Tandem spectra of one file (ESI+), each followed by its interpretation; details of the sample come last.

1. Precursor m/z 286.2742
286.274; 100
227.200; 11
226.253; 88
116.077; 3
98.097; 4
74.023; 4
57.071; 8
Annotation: Likely formula C17H35NO2 ([M+H]+, ion C17H36NO2+). RT = 502 s.
Peak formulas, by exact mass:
  286.274 = precursor
  226.253 = C15H32N+ (loss of C2H4O2)
  98.097 = C6H12N+
  74.023 = C2H4NO2+
  57.071 = C4H9+
Structure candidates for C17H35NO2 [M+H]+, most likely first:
  3-(tetradecylamino)propanoic acid, CCCCCCCCCCCCCCNCCC(=O)O (0.46)
  other (0.54)

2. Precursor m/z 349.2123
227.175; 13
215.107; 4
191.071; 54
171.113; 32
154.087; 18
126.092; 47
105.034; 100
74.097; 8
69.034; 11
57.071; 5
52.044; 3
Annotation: Likely formula C19H28N2O4 ([M+H]+, ion C19H29N2O4+). RT = 535 s.
Peak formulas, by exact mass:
  227.175 = C12H23N2O2+
  215.107 = C14H15O2+
  191.071 = C11H11O3+
  171.113 = C8H15N2O2+
  154.087 = C8H12NO2+
  126.092 = C7H12NO+
  105.034 = C7H5O+
  74.097 = C4H12N+
  69.034 = C4H5O+
  57.071 = C4H9+

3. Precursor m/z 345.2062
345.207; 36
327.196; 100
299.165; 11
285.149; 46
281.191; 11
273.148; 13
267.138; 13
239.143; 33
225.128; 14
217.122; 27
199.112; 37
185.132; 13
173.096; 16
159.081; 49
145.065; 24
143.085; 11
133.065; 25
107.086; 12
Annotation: Likely formula C21H28O4 ([M+H]+, ion C21H29O4+). RT = 481 s.
Peak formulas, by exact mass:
  345.207 = precursor
  327.196 = C21H27O3+ (loss of H2O)
  299.165 = C19H23O3+ (loss of C2H6O)
  285.149 = C18H21O3+ (loss of C3H8O)
  281.191 = C20H25O+ (loss of CH2O2 + H2O)
  267.138 = C18H19O2+ (loss of C3H10O2)
  225.128 = C16H17O+
  217.122 = C14H17O2+
  199.112 = C14H15O+
  185.132 = C14H17+
  173.096 = C12H13O+
  159.081 = C11H11O+
  145.065 = C10H9O+
  143.085 = C11H11+
  133.065 = C9H9O+
  107.086 = C8H11+
Structure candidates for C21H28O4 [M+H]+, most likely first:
  Methyl 15-hydroxy-7-oxodehydroabietate, COC(=O)C1(C)CCCC2(C)c3ccc(C(C)(C)O)cc3C(=O)CC12 (0.08)
  CC(C)c1cc2c(cc1C(=O)O)C1(C)CCCC(C)(C(=O)O)C1CC2 (0.07)
  CC12CCC3c4ccc(O)cc4CCC3C1C(CCC(=O)O)CC2O (0.04)
  CCC(C)(O)c1ccc2c(c1)C(=O)CC1C(C)(C(=O)O)CCCC21C (in silico) (0.03)
  other (0.78)

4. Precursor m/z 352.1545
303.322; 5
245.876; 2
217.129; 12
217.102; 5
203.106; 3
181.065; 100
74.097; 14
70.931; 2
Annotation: The ion is C21H22NO4+. RT = 476 s.
Peak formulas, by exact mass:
  217.102 = C17H13+
  181.065 = C13H9O+
  74.097 = C4H12N+

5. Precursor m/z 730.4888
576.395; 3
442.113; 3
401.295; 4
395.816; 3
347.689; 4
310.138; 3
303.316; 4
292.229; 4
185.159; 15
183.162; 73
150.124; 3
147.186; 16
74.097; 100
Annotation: Not annotated. RT = 504 s

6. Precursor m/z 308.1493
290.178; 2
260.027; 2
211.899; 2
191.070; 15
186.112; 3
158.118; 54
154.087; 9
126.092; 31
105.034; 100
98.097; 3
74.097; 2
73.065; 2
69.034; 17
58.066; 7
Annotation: The ion is C16H22NO5+. Likely class: Carboxylic acids and derivatives. RT = 464 s.
Peak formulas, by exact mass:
  191.070 = C11H11O3+
  158.118 = C8H16NO2+
  154.087 = C8H12NO2+
  126.092 = C7H12NO+
  105.034 = C7H5O+
  69.034 = C4H5O+
  58.066 = C3H8N+

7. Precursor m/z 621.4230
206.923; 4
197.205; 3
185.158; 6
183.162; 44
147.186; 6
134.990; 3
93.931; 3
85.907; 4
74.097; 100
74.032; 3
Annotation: No confident match or formula. RT = 444 s

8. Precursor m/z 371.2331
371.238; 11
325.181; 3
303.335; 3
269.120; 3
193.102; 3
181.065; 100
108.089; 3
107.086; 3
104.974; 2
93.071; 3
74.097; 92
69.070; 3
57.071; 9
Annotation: Ion formula probably C22H31N2O3+. RT = 484 s.
Peak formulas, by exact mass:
  371.238 = precursor
  181.065 = C13H9O+
  74.097 = C4H12N+
  57.071 = C4H9+

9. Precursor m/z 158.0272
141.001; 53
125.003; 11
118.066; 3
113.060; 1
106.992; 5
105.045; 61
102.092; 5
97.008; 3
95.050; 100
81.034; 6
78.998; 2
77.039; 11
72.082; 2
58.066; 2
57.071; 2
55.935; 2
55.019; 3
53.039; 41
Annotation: Putatively Benzenesulfonamide (C6H7NO2S, [M+H]+): N=S(=O)(O)c1ccccc1 No standard was run, so an isomer is possible. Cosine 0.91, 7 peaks. RT = 462 s.
Peak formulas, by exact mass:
  141.001 = C6H5O2S+ (loss of NH3)
  95.050 = C6H7O+ (loss of HNOS)
  81.034 = C5H5O+ (loss of CH3NOS)
  77.039 = C6H5+ phenyl
  55.019 = C3H3O+
  53.039 = C4H5+

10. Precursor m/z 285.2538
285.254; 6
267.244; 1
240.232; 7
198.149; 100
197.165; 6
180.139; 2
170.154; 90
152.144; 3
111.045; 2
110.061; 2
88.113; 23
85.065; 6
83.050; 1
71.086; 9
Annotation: The ion is C16H33N2O2+. RT = 450 s.
Peak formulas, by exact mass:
  285.254 = precursor
  240.232 = C15H30NO+ (loss of CH3NO)
  198.149 = C11H20NO2+ (loss of C5H13N)
  197.165 = C11H21N2O+ (loss of C5H12O)
  170.154 = C10H20NO+
  88.113 = C5H14N+
  85.065 = C5H9O+
  71.086 = C5H11+

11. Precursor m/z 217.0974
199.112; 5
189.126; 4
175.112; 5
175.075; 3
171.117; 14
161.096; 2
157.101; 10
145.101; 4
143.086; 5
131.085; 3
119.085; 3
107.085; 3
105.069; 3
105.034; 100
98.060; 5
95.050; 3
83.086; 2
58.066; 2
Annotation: Likely formula C12H12N2O2 ([M+H]+, ion C12H13N2O2+). RT = 451 s.
Peak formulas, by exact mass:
  143.086 = C11H11+ (loss of CH2N2O2)
  105.034 = C7H5O+
  98.060 = C5H8NO+
Structure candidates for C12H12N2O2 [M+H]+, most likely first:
  Cyclazodone, O=C1NC(=NC2CC2)OC1c1ccccc1 (0.30)
  zimidoben, O=C(OCCn1ccnc1)c1ccccc1 (0.06)
  4-(dimethylaminomethylidene)-2-phenyl-1,3-oxazol-5-one, CN(C)C=C1N=C(c2ccccc2)OC1=O (0.03)
  other (0.61)

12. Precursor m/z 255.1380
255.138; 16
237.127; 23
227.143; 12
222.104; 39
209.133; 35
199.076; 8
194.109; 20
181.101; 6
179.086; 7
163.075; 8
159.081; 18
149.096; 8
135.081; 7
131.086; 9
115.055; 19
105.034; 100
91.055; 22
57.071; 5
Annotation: The ion is C17H19O2+. RT = 571 s.
Peak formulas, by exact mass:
  255.138 = precursor
  237.127 = C17H17O+ (loss of H2O)
  227.143 = C16H19O+ (loss of CO)
  222.104 = C16H14O+•
  209.133 = C16H17+ (loss of CH2O2)
  199.076 = C13H11O2+ (loss of C4H8)
  194.109 = C15H14+•
  181.101 = C14H13+ (loss of C3H6O2)
  179.086 = C14H11+ (loss of C3H8O2)
  163.075 = C10H11O2+ (loss of C7H8)
  159.081 = C11H11O+ (loss of C6H8O)
  149.096 = C10H13O+
  135.081 = C9H11O+
  131.086 = C10H11+
  115.055 = C9H7+
  105.034 = C7H5O+
  91.055 = C7H7+
  57.071 = C4H9+

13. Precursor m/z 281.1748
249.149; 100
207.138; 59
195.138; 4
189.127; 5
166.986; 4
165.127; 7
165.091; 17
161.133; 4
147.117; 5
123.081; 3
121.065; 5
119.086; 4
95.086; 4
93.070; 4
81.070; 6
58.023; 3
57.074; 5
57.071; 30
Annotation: The ion is C16H25O4+. RT = 539 s.
Peak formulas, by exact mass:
  249.149 = C15H21O3+ (loss of CH4O)
  207.138 = C13H19O2+ (loss of C3H6O2)
  195.138 = C12H19O2+ (loss of C4H6O2)
  189.127 = C13H17O+ (loss of C3H8O3)
  165.127 = C11H17O+
  165.091 = C10H13O2+
  147.117 = C11H15+
  121.065 = C8H9O+
  119.086 = C9H11+
  95.086 = C7H11+
  81.070 = C6H9+
  57.071 = C4H9+

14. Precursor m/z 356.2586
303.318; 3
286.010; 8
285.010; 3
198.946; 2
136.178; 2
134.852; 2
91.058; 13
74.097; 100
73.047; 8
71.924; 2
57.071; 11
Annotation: The ion is C23H34NO2+. Another ion of the same compound would help confirm this. RT = 552 s.
Peak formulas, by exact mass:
  74.097 = C4H12N+
  57.071 = C4H9+

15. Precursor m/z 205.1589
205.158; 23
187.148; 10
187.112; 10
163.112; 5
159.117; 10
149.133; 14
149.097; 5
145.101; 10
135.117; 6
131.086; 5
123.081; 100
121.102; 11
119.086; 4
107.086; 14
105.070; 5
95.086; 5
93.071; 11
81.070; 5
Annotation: The ion is C14H21O+. RT = 555 s.
Peak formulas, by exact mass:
  205.158 = precursor
  187.148 = C14H19+ (loss of H2O)
  163.112 = C11H15O+ (loss of C3H6)
  159.117 = C12H15+ (loss of C2H6O)
  149.133 = C11H17+ (loss of C3H4O)
  149.097 = C10H13O+ (loss of C4H8)
  145.101 = C11H13+ (loss of C3H8O)
  135.117 = C10H15+ (loss of C4H6O)
  131.086 = C10H11+ (loss of C4H10O)
  123.081 = C8H11O+ (loss of C6H10)
  121.102 = C9H13+ (loss of C5H8O)
  119.086 = C9H11+ (loss of C5H10O)
  107.086 = C8H11+ (loss of C6H10O)
  105.070 = C8H9+
  95.086 = C7H11+
  93.071 = C7H9+
  81.070 = C6H9+

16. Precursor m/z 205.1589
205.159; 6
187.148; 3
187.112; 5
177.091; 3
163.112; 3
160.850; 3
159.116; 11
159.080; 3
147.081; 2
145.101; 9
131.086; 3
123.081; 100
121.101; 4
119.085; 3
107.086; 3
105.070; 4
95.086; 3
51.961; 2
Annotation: The ion is C14H21O+. RT = 534 s.
Peak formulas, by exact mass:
  205.159 = precursor
  145.101 = C11H13+ (loss of C3H8O)
  123.081 = C8H11O+ (loss of C6H10)
  105.070 = C8H9+

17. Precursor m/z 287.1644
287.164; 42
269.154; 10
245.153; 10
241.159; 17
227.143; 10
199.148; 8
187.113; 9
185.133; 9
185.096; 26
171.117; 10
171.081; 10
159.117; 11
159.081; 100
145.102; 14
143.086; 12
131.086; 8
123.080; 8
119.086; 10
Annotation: The ion is C18H23O3+. Likely class: Prenol lipids. RT = 546 s.
Peak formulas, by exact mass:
  287.164 = precursor
  269.154 = C18H21O2+ (loss of H2O)
  245.153 = C16H21O2+ (loss of C2H2O)
  241.159 = C17H21O+ (loss of CH2O2)
  227.143 = C16H19O+ (loss of C2H4O2)
  199.148 = C15H19+ (loss of C3H4O3)
  187.113 = C13H15O+
  185.133 = C14H17+
  185.096 = C13H13O+
  171.117 = C13H15+
  171.081 = C12H11O+
  159.117 = C12H15+
  159.081 = C11H11O+
  145.102 = C11H13+
  143.086 = C11H11+
  131.086 = C10H11+
  123.080 = C8H11O+
  119.086 = C9H11+

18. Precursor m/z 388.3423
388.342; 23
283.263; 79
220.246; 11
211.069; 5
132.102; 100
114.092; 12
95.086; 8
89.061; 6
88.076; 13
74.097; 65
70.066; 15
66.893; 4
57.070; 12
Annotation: Likely formula C22H45NO4 ([M+H]+, ion C22H46NO4+). Likely class: Fatty Acyls. RT = 560 s.
Peak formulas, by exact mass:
  388.342 = precursor
  132.102 = C6H14NO2+
  114.092 = C6H12NO+
  95.086 = C7H11+
  88.076 = C4H10NO+
  74.097 = C4H12N+
  70.066 = C4H8N+
  57.070 = C4H9+
Structure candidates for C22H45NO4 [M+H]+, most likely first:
  2-[bis(2-hydroxyethyl)amino]ethyl hexadecanoate, CCCCCCCCCCCCCCCC(=O)OCCN(CCO)CCO (0.43)
  other (0.57)

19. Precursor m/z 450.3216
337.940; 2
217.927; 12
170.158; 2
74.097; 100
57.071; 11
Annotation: The ion is C26H44NO5+. RT = 476 s.
Peak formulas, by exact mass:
  74.097 = C4H12N+
  57.071 = C4H9+

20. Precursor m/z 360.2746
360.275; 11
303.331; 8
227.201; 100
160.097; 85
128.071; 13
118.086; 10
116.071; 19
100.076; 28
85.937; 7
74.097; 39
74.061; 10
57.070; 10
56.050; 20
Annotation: Likely formula C19H37NO5 ([M+H]+, ion C19H38NO5+). RT = 533 s.
Peak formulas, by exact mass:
  360.275 = precursor
  227.201 = C14H27O2+
  160.097 = C7H14NO3+
  128.071 = C6H10NO2+
  118.086 = C5H12NO2+
  116.071 = C5H10NO2+
  100.076 = C5H10NO+
  74.097 = C4H12N+
  74.061 = C3H8NO+
  57.070 = C4H9+
  56.050 = C3H6N+

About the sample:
Source given for the study: environmental samples
Mass spectrometer: Q Exactive HF
Preparation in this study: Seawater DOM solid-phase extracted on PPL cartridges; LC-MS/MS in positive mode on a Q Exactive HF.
Method: LC-MS/MS positive mode, Q Exactive HF
Extract: PPL solid-phase extraction
Setting: ocean cast 43
Material: seawater dissolved organic matter
Title: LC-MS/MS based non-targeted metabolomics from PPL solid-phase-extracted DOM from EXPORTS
